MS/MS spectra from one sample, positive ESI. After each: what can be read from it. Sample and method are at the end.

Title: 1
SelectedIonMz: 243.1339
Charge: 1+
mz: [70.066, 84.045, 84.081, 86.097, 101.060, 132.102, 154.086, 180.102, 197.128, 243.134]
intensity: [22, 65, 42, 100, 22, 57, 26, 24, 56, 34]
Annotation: The ion is C11H19N2O4+. Likely class: Carboxylic acids and derivatives. tR 0.6 min.
Fragment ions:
- m/z 243.134 C11H19N2O4+ precursor
- m/z 197.128 C10H17N2O2+ (loss of CH2O2)
- m/z 180.102 C10H14NO2+ (loss of CH5NO2)
- m/z 154.086 C8H12NO2+ (loss of C3H7NO2)
- m/z 132.102 C6H14NO2+
- m/z 101.060 C5H9O2+
- m/z 86.097 C5H12N+
- m/z 84.081 C5H10N+
- m/z 84.045 C4H6NO+
- m/z 70.066 C4H8N+

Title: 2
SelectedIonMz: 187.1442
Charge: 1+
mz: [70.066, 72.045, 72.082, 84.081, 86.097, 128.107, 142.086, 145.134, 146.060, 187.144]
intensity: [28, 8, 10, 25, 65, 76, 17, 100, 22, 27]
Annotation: Likely formula C9H18N2O2 ([M+H]+, ion C9H19N2O2+). Likely class: Carboxylic acids and derivatives. tR 0.7 min.
Fragment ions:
- m/z 187.144 C9H19N2O2+ precursor
- m/z 145.134 C7H17N2O+ (loss of C2H2O)
- m/z 142.086 C7H12NO2+ (loss of C2H7N)
- m/z 128.107 C7H14NO+ (loss of C2H5NO)
- m/z 86.097 C5H12N+
- m/z 84.081 C5H10N+
- m/z 72.082 C4H10N+
- m/z 72.045 C3H6NO+
- m/z 70.066 C4H8N+
Candidates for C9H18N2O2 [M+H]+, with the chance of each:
- 0.14 N-(5-acetamidopentyl)acetamide, CC(=O)NCCCCCNC(C)=O
- 0.05 N-(4-acetamidobutyl)propanamide, CCC(=O)NCCCCNC(C)=O (in silico)
- 0.81 not listed

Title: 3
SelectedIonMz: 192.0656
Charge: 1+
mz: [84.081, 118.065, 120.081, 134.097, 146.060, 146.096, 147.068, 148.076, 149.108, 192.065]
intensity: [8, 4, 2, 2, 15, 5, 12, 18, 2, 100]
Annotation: Likely formula C10H9NO3 ([M+H]+, ion C10H10NO3+). tR 0.8 min.
Fragment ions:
- m/z 192.065 C10H10NO3+ precursor
- m/z 148.076 C9H10NO+ (loss of CO2)
- m/z 147.068 C9H9NO+•
- m/z 146.060 C9H8NO+ (loss of CH2O2)
- m/z 120.081 C8H10N+ (loss of C2O3)
- m/z 118.065 C8H8N+ (loss of C2H2O3)

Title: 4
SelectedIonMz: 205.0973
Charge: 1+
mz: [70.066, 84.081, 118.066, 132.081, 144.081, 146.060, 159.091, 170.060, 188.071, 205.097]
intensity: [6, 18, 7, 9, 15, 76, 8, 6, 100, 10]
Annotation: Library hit: Tryptophan; C11H12N2O2; [M+H]+; C(=O)(O)C(N)Cc1c[nH]c2ccccc12. The spectrum does not separate it from O=C(O)CNCc1c[nH]c2ccccc12. Compound class: Organoheterocyclic compounds > Indoles and derivatives. tR 0.8 min.
Fragment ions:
- m/z 205.097 C11H13N2O2+ precursor
- m/z 188.071 C11H10NO2+ (loss of NH3)
- m/z 170.060 C11H8NO+ (loss of H2O + NH3)
- m/z 159.091 C10H11N2+ (loss of CH2O2)
- m/z 146.060 C9H8NO+ (loss of C2H5NO)
- m/z 144.081 C10H10N+ (loss of CH3NO2)
- m/z 132.081 C9H10N+ (loss of C2H3NO2)
- m/z 118.066 C8H8N+ (loss of C3H5NO2)

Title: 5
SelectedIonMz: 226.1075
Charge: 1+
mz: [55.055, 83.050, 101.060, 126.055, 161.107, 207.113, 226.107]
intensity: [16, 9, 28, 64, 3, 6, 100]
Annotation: Likely formula C11H15NO4 ([M+H]+, ion C11H16NO4+). tR 0.9 min.
Fragment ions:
- m/z 226.107 C11H16NO4+ precursor
- m/z 126.055 C6H8NO2+
- m/z 101.060 C5H9O2+
- m/z 83.050 C5H7O+
- m/z 55.055 C4H7+
Candidates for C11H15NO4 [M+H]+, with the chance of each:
- 0.17 5-(3-hydroxy-2-methyl-4-oxo-1-pyridinyl)pentanoic acid, Cc1c(O)c(=O)ccn1CCCCC(=O)O
- 0.06 Cc1cc(O)cc(=O)n1CCCCC(=O)O (in silico)
- 0.77 not listed

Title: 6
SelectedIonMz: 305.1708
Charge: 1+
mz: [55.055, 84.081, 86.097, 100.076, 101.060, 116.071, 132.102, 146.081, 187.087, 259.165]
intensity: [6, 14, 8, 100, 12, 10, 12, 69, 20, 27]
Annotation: Likely formula C13H24N2O6 ([M+H]+, ion C13H25N2O6+). Likely class: Carboxylic acids and derivatives. tR 0.9 min.
Fragment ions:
- m/z 259.165 C12H23N2O4+ (loss of CH2O2)
- m/z 187.087 C11H11N2O+
- m/z 146.081 C6H12NO3+
- m/z 132.102 C6H14NO2+
- m/z 116.071 C5H10NO2+
- m/z 101.060 C5H9O2+
- m/z 100.076 C5H10NO+
- m/z 86.097 C5H12N+
- m/z 84.081 C5H10N+
- m/z 55.055 C4H7+
Candidates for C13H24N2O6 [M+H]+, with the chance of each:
- 0.05 CCC(C)C(NC(=O)C(NC(C)C(=O)O)C(C)O)C(=O)O (in silico)
- 0.05 CCC(C)C(NC(=O)C(C)NC(C(=O)O)C(C)O)C(=O)O (in silico)
- 0.90 not listed

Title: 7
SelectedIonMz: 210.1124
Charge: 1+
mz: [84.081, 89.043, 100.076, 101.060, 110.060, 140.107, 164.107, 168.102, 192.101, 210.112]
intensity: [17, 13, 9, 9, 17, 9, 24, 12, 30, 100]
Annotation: The ion is C11H16NO3+. tR 0.9 min.
Fragment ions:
- m/z 210.112 C11H16NO3+ precursor
- m/z 192.101 C11H14NO2+ (loss of H2O)
- m/z 168.102 C9H14NO2+ (loss of C2H2O)
- m/z 164.107 C10H14NO+ (loss of CH2O2)
- m/z 140.107 C8H14NO+ (loss of C3H2O2)
- m/z 110.060 C6H8NO+
- m/z 101.060 C5H9O2+
- m/z 100.076 C5H10NO+
- m/z 84.081 C5H10N+

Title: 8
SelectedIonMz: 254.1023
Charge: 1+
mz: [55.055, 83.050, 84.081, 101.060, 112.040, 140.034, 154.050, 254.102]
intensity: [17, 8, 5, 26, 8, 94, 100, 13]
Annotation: The ion is C12H16NO5+. Likely class: Pyridines and derivatives. tR 0.9 min.
Fragment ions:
- m/z 254.102 C12H16NO5+ precursor
- m/z 154.050 C7H8NO3+
- m/z 140.034 C6H6NO3+
- m/z 112.040 C5H6NO2+
- m/z 101.060 C5H9O2+
- m/z 84.081 C5H10N+
- m/z 83.050 C5H7O+
- m/z 55.055 C4H7+

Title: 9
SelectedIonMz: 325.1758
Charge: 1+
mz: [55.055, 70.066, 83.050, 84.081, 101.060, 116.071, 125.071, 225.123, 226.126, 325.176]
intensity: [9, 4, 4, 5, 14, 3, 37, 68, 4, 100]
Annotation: Formula only (level 4): C16H24N2O5, [M+H]+. tR 1.0 min.
Fragment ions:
- m/z 325.176 C16H25N2O5+ precursor
- m/z 225.123 C11H17N2O3+
- m/z 125.071 C6H9N2O+
- m/z 116.071 C5H10NO2+
- m/z 101.060 C5H9O2+
- m/z 84.081 C5H10N+
- m/z 83.050 C5H7O+
- m/z 70.066 C4H8N+
- m/z 55.055 C4H7+

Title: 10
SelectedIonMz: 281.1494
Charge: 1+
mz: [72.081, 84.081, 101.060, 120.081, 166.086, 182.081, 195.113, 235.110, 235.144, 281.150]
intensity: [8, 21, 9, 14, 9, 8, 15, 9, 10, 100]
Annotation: Likely formula C14H20N2O4 ([M+H]+, ion C14H21N2O4+). Likely class: Carboxylic acids and derivatives. tR 1.1 min.
Fragment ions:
- m/z 281.150 C14H21N2O4+ precursor
- m/z 235.144 C13H19N2O2+ (loss of CH2O2)
- m/z 195.113 C10H15N2O2+ (loss of C4H6O2)
- m/z 182.081 C9H12NO3+ (loss of C5H9NO)
- m/z 166.086 C9H12NO2+
- m/z 120.081 C8H10N+
- m/z 101.060 C5H9O2+
- m/z 84.081 C5H10N+
- m/z 72.081 C4H10N+

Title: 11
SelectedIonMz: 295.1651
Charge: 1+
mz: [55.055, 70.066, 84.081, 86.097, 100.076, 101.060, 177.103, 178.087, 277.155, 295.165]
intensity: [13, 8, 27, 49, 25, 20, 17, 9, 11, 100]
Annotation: Likely formula C15H22N2O4 ([M+H]+, ion C15H23N2O4+). Likely class: Carboxylic acids and derivatives. tR 1.1 min.
Fragment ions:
- m/z 295.165 C15H23N2O4+ precursor
- m/z 277.155 C15H21N2O3+ (loss of H2O)
- m/z 178.087 C10H12NO2+
- m/z 177.103 C10H13N2O+
- m/z 101.060 C5H9O2+
- m/z 100.076 C5H10NO+
- m/z 86.097 C5H12N+
- m/z 84.081 C5H10N+
- m/z 70.066 C4H8N+
- m/z 55.055 C4H7+
Candidates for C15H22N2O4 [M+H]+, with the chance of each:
- 0.06 2-(6-aminohexanoylamino)-3-(4-hydroxyphenyl)propanoic acid, NCCCCCC(=O)NC(Cc1ccc(O)cc1)C(=O)O
- 0.04 H-Leu-Tyr-OH, CC(C)CC(N)C(=O)NC(Cc1ccc(O)cc1)C(=O)O
- 0.90 not listed

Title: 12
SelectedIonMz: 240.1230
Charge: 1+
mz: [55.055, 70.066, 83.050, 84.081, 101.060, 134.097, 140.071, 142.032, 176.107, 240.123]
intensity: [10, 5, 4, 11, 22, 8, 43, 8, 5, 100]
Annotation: Ion formula probably C12H18NO4+. tR 1.1 min.
Fragment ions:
- m/z 240.123 C12H18NO4+ precursor
- m/z 176.107 C11H14NO+ (loss of CH2O2 + H2O)
- m/z 140.071 C7H10NO2+
- m/z 134.097 C9H12N+
- m/z 101.060 C5H9O2+
- m/z 84.081 C5H10N+
- m/z 83.050 C5H7O+
- m/z 70.066 C4H8N+
- m/z 55.055 C4H7+

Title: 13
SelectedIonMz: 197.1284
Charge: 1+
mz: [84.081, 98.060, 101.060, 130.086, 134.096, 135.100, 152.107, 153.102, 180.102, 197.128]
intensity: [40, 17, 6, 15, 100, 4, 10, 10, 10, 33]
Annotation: The ion is C10H17N2O2+. Likely class: Carboxylic acids and derivatives. tR 1.3 min.
Fragment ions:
- m/z 197.128 C10H17N2O2+ precursor
- m/z 180.102 C10H14NO2+ (loss of NH3)
- m/z 153.102 C8H13N2O+ (loss of C2H4O)
- m/z 152.107 C9H14NO+ (loss of CH3NO)
- m/z 134.096 C9H12N+ (loss of CH5NO2)
- m/z 130.086 C6H12NO2+ (loss of C4H5N)
- m/z 101.060 C5H9O2+ (loss of C5H8N2)
- m/z 98.060 C5H8NO+ (loss of C5H9NO)
- m/z 84.081 C5H10N+

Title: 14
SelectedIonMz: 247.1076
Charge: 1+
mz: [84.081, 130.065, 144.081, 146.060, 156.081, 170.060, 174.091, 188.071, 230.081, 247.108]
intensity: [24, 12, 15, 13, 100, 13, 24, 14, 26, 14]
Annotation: Likely formula C13H14N2O3 ([M+H]+, ion C13H15N2O3+). tR 1.3 min.
Fragment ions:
- m/z 247.108 C13H15N2O3+ precursor
- m/z 230.081 C13H12NO3+ (loss of NH3)
- m/z 188.071 C11H10NO2+ (loss of C2H5NO)
- m/z 174.091 C11H12NO+ (loss of C2H3NO2)
- m/z 170.060 C11H8NO+ (loss of C2H7NO2)
- m/z 156.081 C11H10N+ (loss of C2H5NO3)
- m/z 146.060 C9H8NO+
- m/z 144.081 C10H10N+
- m/z 130.065 C9H8N+
- m/z 84.081 C5H10N+
Candidates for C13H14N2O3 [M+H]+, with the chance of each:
- 0.43 O=C(O)C1Cc2c([nH]c3ccccc23)C(CO)N1
- 0.04 2-amino-5-(1H-indol-3-yl)-4-oxopentanoic acid, NC(CC(=O)Cc1c[nH]c2ccccc12)C(=O)O
- 0.53 not listed

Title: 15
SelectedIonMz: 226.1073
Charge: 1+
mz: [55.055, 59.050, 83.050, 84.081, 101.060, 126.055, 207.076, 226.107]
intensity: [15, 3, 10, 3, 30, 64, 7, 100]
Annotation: Likely formula C11H15NO4 ([M+H]+, ion C11H16NO4+). tR 1.4 min.
Fragment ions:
- m/z 226.107 C11H16NO4+ precursor
- m/z 126.055 C6H8NO2+
- m/z 101.060 C5H9O2+
- m/z 84.081 C5H10N+
- m/z 83.050 C5H7O+
- m/z 59.050 C3H7O+
- m/z 55.055 C4H7+
Candidates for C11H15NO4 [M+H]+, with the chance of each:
- 0.17 5-(3-hydroxy-2-methyl-4-oxo-1-pyridinyl)pentanoic acid, Cc1c(O)c(=O)ccn1CCCCC(=O)O
- 0.06 Cc1cc(O)cc(=O)n1CCCCC(=O)O (in silico)
- 0.77 not listed

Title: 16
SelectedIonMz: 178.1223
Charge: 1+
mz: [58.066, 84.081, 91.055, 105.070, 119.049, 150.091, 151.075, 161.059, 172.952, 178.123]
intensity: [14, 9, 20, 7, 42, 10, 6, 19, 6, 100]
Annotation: The ion is C11H16NO+. tR 1.4 min.
Fragment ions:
- m/z 178.123 C11H16NO+ precursor
- m/z 150.091 C9H12NO+ (loss of C2H4)
- m/z 119.049 C8H7O+ (loss of C3H9N)
- m/z 105.070 C8H9+ (loss of C3H7NO)
- m/z 91.055 C7H7+ (loss of C4H9NO)
- m/z 84.081 C5H10N+ (loss of C6H6O)
- m/z 58.066 C3H8N+
Candidates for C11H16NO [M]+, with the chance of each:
- 0.08 (2-formylphenyl)methyl-trimethylazanium, C[N+](C)(C)Cc1ccccc1C=O
- 0.05 trimethyl(phenacyl)azanium, C[N+](C)(C)CC(=O)c1ccccc1
- 0.87 not listed

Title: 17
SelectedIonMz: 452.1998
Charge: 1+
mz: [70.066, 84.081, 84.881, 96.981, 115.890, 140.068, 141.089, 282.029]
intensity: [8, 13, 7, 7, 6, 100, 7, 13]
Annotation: Not annotated. tR 1.4 min.

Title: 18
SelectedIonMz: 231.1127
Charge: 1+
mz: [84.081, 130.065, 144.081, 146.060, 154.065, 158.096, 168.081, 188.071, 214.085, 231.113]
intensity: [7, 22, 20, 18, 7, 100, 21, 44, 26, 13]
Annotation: Level 2: Tetrahydroharman-3-carboxylic acid | C13H14N2O2 | [M+H]+ | CC1NC(C(=O)O)Cc2c1[nH]c1ccccc21. Belongs to Harmala alkaloids. tR 1.7 min.
Fragment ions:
- m/z 231.113 C13H15N2O2+ precursor
- m/z 188.071 C11H10NO2+ (loss of C2H5N)
- m/z 168.081 C12H10N+ (loss of CH5NO2)
- m/z 158.096 C11H12N+ (loss of C2H3NO2)
- m/z 154.065 C11H8N+ (loss of C2H7NO2)
- m/z 146.060 C9H8NO+ (loss of C4H7NO)
- m/z 144.081 C10H10N+ (loss of C3H5NO2)
- m/z 130.065 C9H8N+ indolylmethyl (quinolinium)

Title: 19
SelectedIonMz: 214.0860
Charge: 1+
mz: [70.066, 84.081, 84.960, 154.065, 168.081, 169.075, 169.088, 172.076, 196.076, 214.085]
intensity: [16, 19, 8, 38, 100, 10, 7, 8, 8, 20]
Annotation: Likely formula C13H11NO2 ([M+H]+, ion C13H12NO2+). tR 1.9 min.
Fragment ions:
- m/z 214.085 C13H12NO2+ precursor
- m/z 196.076 C13H10NO+ (loss of H2O)
- m/z 172.076 C11H10NO+ (loss of C2H2O)
- m/z 168.081 C12H10N+ (loss of CH2O2)
- m/z 154.065 C11H8N+ (loss of C2H4O2)

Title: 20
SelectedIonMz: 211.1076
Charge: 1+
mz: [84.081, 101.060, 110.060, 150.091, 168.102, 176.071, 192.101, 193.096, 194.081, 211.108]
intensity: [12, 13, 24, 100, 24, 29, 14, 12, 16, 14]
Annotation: The ion is C10H15N2O3+. tR 1.9 min.
Fragment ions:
- m/z 211.108 C10H15N2O3+ precursor
- m/z 194.081 C10H12NO3+ (loss of NH3)
- m/z 176.071 C10H10NO2+ (loss of H2O + NH3)
- m/z 168.102 C9H14NO2+ (loss of HNCO)
- m/z 150.091 C9H12NO+ (loss of CH3NO2)
- m/z 110.060 C6H8NO+
- m/z 101.060 C5H9O2+
- m/z 84.081 C5H10N+

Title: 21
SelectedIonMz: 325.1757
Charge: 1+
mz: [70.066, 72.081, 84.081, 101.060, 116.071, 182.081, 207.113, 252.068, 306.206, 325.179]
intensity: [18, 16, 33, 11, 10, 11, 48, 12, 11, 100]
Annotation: Unknown. tR 2.0 min.

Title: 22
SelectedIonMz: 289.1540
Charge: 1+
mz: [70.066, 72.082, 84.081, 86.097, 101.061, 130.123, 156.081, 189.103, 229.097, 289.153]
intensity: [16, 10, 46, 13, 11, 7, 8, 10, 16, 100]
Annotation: No annotation. tR 2.0 min.

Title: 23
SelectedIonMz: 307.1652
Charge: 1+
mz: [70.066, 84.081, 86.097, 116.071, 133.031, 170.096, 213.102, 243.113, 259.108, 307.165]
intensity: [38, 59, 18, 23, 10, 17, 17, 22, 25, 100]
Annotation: Ion formula probably C16H23N2O4+. tR 2.1 min.
Fragment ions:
- m/z 307.165 C16H23N2O4+ precursor
- m/z 259.108 C14H15N2O3+ (loss of C2H8O)
- m/z 243.113 C14H15N2O2+ (loss of C2H8O2)
- m/z 213.102 C13H13N2O+ (loss of C3H10O3)
- m/z 170.096 C12H12N+
- m/z 116.071 C5H10NO2+
- m/z 86.097 C5H12N+
- m/z 84.081 C5H10N+
- m/z 70.066 C4H8N+

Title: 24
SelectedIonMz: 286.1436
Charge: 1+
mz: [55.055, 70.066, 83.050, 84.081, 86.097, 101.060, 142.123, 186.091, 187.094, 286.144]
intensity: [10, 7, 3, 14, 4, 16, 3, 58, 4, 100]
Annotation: The ion is C17H20NO3+. tR 2.1 min.
Fragment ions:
- m/z 286.144 C17H20NO3+ precursor
- m/z 186.091 C12H12NO+
- m/z 101.060 C5H9O2+
- m/z 86.097 C5H12N+
- m/z 84.081 C5H10N+
- m/z 83.050 C5H7O+
- m/z 70.066 C4H8N+
- m/z 55.055 C4H7+

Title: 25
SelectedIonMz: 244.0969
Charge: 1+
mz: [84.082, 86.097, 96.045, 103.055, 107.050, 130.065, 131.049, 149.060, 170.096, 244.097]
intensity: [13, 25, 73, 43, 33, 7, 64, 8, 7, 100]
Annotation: The ion is C14H14NO3+. tR 2.1 min.
Fragment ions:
- m/z 244.097 C14H14NO3+ precursor
- m/z 170.096 C12H12N+ (loss of C2H2O3)
- m/z 149.060 C9H9O2+ (loss of C5H5NO)
- m/z 131.049 C9H7O+
- m/z 130.065 C9H8N+
- m/z 107.050 C7H7O+
- m/z 103.055 C8H7+
- m/z 96.045 C5H6NO+
Candidates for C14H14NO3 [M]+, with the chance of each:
- 0.30 2-(3-hydroxypyridin-1-ium-1-yl)-3-phenylpropanoate, O=C(O)C(Cc1ccccc1)[n+]1cccc(O)c1
- 0.70 not listed

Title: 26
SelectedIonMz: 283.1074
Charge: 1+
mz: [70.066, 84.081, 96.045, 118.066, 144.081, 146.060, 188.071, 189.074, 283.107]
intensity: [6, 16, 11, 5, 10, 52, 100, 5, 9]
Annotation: The ion is C16H15N2O3+. tR 2.2 min.
Fragment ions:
- m/z 283.107 C16H15N2O3+ precursor
- m/z 188.071 C11H10NO2+ (loss of C5H5NO)
- m/z 146.060 C9H8NO+
- m/z 144.081 C10H10N+
- m/z 118.066 C8H8N+
- m/z 96.045 C5H6NO+
- m/z 70.066 C4H8N+
Candidates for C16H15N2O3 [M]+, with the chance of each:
- 0.23 O=C(O)C(Cc1c[nH]c2ccccc12)[n+]1cccc(O)c1 (in silico)
- 0.77 not listed

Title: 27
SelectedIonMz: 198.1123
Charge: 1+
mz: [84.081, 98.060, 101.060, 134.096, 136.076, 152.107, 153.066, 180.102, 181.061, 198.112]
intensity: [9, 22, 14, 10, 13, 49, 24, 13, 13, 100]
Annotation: The ion is C10H16NO3+. tR 2.2 min.
Fragment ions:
- m/z 198.112 C10H16NO3+ precursor
- m/z 180.102 C10H14NO2+ (loss of H2O)
- m/z 152.107 C9H14NO+ (loss of CH2O2)
- m/z 136.076 C8H10NO+ (loss of C2H6O2)
- m/z 134.096 C9H12N+ (loss of CH2O2 + H2O)
- m/z 101.060 C5H9O2+ (loss of C5H7NO)
- m/z 98.060 C5H8NO+
- m/z 84.081 C5H10N+

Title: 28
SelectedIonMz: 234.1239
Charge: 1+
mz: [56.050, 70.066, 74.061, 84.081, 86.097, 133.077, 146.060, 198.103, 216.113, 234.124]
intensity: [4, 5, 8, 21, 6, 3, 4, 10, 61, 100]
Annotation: Ion formula probably C12H16N3O2+. tR 2.3 min.
Fragment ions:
- m/z 234.124 C12H16N3O2+ precursor
- m/z 216.113 C12H14N3O+ (loss of H2O)
- m/z 198.103 C12H12N3+ (loss of 2 H2O)
- m/z 146.060 C9H8NO+ (loss of C3H8N2O)
- m/z 133.077 C8H9N2+
- m/z 86.097 C5H12N+
- m/z 84.081 C5H10N+
- m/z 74.061 C3H8NO+
- m/z 70.066 C4H8N+
- m/z 56.050 C3H6N+

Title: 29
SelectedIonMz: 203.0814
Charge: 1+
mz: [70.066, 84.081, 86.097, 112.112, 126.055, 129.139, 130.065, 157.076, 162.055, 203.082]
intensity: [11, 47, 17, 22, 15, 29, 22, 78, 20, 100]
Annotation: The ion is C11H11N2O2+. tR 2.3 min.
Fragment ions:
- m/z 203.082 C11H11N2O2+ precursor
- m/z 162.055 C9H8NO2+ (loss of C2H3N)
- m/z 157.076 C10H9N2+ (loss of CH2O2)
- m/z 130.065 C9H8N+ (loss of C2H3NO2)
- m/z 126.055 C6H8NO2+ (loss of C5H3N)

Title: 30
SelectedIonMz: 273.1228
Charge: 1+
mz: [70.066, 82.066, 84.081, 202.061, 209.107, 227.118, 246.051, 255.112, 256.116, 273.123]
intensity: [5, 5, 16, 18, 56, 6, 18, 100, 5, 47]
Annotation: The ion is C15H17N2O3+. tR 2.4 min.
Fragment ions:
- m/z 273.123 C15H17N2O3+ precursor
- m/z 255.112 C15H15N2O2+ (loss of H2O)
- m/z 227.118 C14H15N2O+ (loss of CH2O2)
- m/z 209.107 C14H13N2+ (loss of CH2O2 + H2O)
- m/z 84.081 C5H10N+
- m/z 82.066 C5H8N+
- m/z 70.066 C4H8N+

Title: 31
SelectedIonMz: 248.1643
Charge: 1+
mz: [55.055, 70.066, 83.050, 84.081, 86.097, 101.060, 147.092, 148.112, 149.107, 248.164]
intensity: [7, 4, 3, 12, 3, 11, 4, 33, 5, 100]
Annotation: The ion is C15H22NO2+. tR 2.4 min.
Fragment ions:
- m/z 248.164 C15H22NO2+ precursor
- m/z 148.112 C10H14N+
- m/z 101.060 C5H9O2+
- m/z 86.097 C5H12N+
- m/z 84.081 C5H10N+
- m/z 83.050 C5H7O+
- m/z 70.066 C4H8N+
- m/z 55.055 C4H7+

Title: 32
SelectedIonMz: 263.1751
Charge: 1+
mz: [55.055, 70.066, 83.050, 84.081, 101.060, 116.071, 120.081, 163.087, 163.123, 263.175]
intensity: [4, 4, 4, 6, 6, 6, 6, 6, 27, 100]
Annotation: The ion is C15H23N2O2+. tR 2.4 min.
Fragment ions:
- m/z 263.175 C15H23N2O2+ precursor
- m/z 163.123 C10H15N2+
- m/z 163.087 C9H11N2O+
- m/z 120.081 C8H10N+
- m/z 116.071 C5H10NO2+
- m/z 101.060 C5H9O2+
- m/z 84.081 C5H10N+
- m/z 83.050 C5H7O+
- m/z 70.066 C4H8N+
- m/z 55.055 C4H7+
Candidates, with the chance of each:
- 0.10 CN1CCCC1c1ccc[n+](CCCCC(=O)O)c1 as [M]+ (in silico)
- 0.05 5-hydroxy-1-(4-phenylpiperazin-1-yl)pentan-1-one, O=C(CCCCO)N1CCN(c2ccccc2)CC1 as [M+H]+
- 0.03 O=C(CCCCO)N1CCCCC1c1cccnc1 as [M+H]+ (in silico)
- 0.82 not listed

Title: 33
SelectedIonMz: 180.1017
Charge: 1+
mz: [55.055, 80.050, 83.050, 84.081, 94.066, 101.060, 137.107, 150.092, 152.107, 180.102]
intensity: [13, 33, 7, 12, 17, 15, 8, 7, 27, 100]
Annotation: The ion is C10H14NO2+. tR 2.4 min.
Fragment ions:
- m/z 180.102 C10H14NO2+ precursor
- m/z 152.107 C9H14NO+ (loss of CO)
- m/z 150.092 C9H12NO+ (loss of CH2O)
- m/z 101.060 C5H9O2+ (loss of C5H5N)
- m/z 94.066 C6H8N+ (loss of C4H6O2)
- m/z 84.081 C5H10N+ (loss of C5H4O2)
- m/z 83.050 C5H7O+ (loss of C5H7NO)
- m/z 80.050 C5H6N+
- m/z 55.055 C4H7+

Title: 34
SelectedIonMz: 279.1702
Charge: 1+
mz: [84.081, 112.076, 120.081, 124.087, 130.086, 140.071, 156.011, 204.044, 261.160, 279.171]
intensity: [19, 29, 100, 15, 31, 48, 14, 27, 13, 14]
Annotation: The ion is C15H23N2O3+. tR 2.4 min.
Fragment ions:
- m/z 279.171 C15H23N2O3+ precursor
- m/z 261.160 C15H21N2O2+ (loss of H2O)
- m/z 140.071 C7H10NO2+
- m/z 130.086 C6H12NO2+
- m/z 120.081 C8H10N+
- m/z 112.076 C6H10NO+
- m/z 84.081 C5H10N+

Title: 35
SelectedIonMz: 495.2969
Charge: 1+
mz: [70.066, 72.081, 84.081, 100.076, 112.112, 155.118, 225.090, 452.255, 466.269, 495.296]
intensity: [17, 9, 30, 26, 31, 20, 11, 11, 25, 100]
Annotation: Likely formula C28H38N4O4 ([M+H]+, ion C28H39N4O4+). Likely class: Macrolactams. tR 2.5 min.
Fragment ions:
- m/z 495.296 C28H39N4O4+ precursor
- m/z 466.269 C27H36N3O4+ (loss of CH3N)
- m/z 452.255 C26H34N3O4+ (loss of C2H5N)
- m/z 225.090 C13H11N3O+•
- m/z 155.118 C8H15N2O+
- m/z 112.112 C7H14N+
- m/z 100.076 C5H10NO+
- m/z 84.081 C5H10N+
- m/z 72.081 C4H10N+
- m/z 70.066 C4H8N+
Candidates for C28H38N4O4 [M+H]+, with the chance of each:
- 0.17 O=C1CC2NCCCNCCCCN(CCCN1)C(=O)CCc1ccc(O)c(c1)Oc1ccc2cc1 (in silico)
- 0.03 O=C1CC2NCCCNCCCCN(CCCN1)C(=O)C(Cc1ccc(O)cc1)c1cc2ccc1O (in silico)
- 0.80 not listed

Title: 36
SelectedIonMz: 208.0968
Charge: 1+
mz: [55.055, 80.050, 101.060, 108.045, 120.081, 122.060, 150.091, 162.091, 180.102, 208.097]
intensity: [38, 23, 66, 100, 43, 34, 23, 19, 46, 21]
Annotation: The ion is C11H14NO3+. tR 2.5 min.
Fragment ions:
- m/z 208.097 C11H14NO3+ precursor
- m/z 180.102 C10H14NO2+ (loss of CO)
- m/z 162.091 C10H12NO+ (loss of CH2O2)
- m/z 150.091 C9H12NO+ (loss of C2H2O2)
- m/z 122.060 C7H8NO+ (loss of C4H6O2)
- m/z 120.081 C8H10N+ (loss of C3H4O3)
- m/z 108.045 C6H6NO+
- m/z 101.060 C5H9O2+
- m/z 80.050 C5H6N+
- m/z 55.055 C4H7+
Candidates, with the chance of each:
- 0.06 5-[2-formyl-5-(hydroxymethyl)pyrrol-1-yl]pentanoic acid, O=Cc1ccc(CO)n1CCCCC(=O)O as [M+H-H2O]+ (in silico)
- 0.06 CC(C)C1C(=O)OCc2ccc(C=O)n21 as [M+H]+
- 0.03 CC(CC(=O)O)Cn1c(C=O)ccc1CO as [M+H-H2O]+ (in silico)
- 0.85 not listed

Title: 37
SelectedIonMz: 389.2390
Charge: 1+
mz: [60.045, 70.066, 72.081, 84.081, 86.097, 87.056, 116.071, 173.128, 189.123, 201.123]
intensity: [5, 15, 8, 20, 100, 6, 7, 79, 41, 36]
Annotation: Likely formula C17H32N4O6 ([M+H]+, ion C17H33N4O6+). Likely class: Polypeptides. tR 2.6 min.
Fragment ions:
- m/z 201.123 C9H17N2O3+
- m/z 189.123 C8H17N2O3+
- m/z 173.128 C8H17N2O2+
- m/z 116.071 C5H10NO2+
- m/z 87.056 C3H7N2O+
- m/z 86.097 C5H12N+
- m/z 84.081 C5H10N+
- m/z 72.081 C4H10N+
- m/z 70.066 C4H8N+
- m/z 60.045 C2H6NO+
Candidates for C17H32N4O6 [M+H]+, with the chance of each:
- 0.12 CC(C)CC(NC(=O)C(N)CO)C(=O)NC(CC(C)C)C(=O)NCC(=O)O (in silico)
- 0.03 CCC(C)C(NC(=O)C(N)CO)C(=O)NC(CC(C)C)C(=O)NCC(=O)O (in silico)
- 0.85 not listed

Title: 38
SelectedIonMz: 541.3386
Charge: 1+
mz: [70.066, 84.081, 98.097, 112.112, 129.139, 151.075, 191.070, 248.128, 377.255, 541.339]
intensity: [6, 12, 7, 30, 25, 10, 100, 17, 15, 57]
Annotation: Likely formula C30H44N4O5 ([M+H]+, ion C30H45N4O5+). tR 2.6 min.
Fragment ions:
- m/z 541.339 C30H45N4O5+ precursor
- m/z 377.255 C20H33N4O3+
- m/z 248.128 C14H18NO3+
- m/z 191.070 C11H11O3+
- m/z 151.075 C9H11O2+
- m/z 129.139 C7H17N2+
- m/z 112.112 C7H14N+
- m/z 98.097 C6H12N+
- m/z 84.081 C5H10N+
- m/z 70.066 C4H8N+

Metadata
Source: Rattus norvegicus
Acquired on: Q Exactive
Material: feces
Method: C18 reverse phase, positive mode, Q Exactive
Latitude and longitude as deposited: 42.06 N, 87.67 W
Time: time point 1
Extract: methanol-water methanol-water (1:1)
Treatment: control diet
Strain: Sprague Dawley
Study: ONR Primary - Stool and Plasma
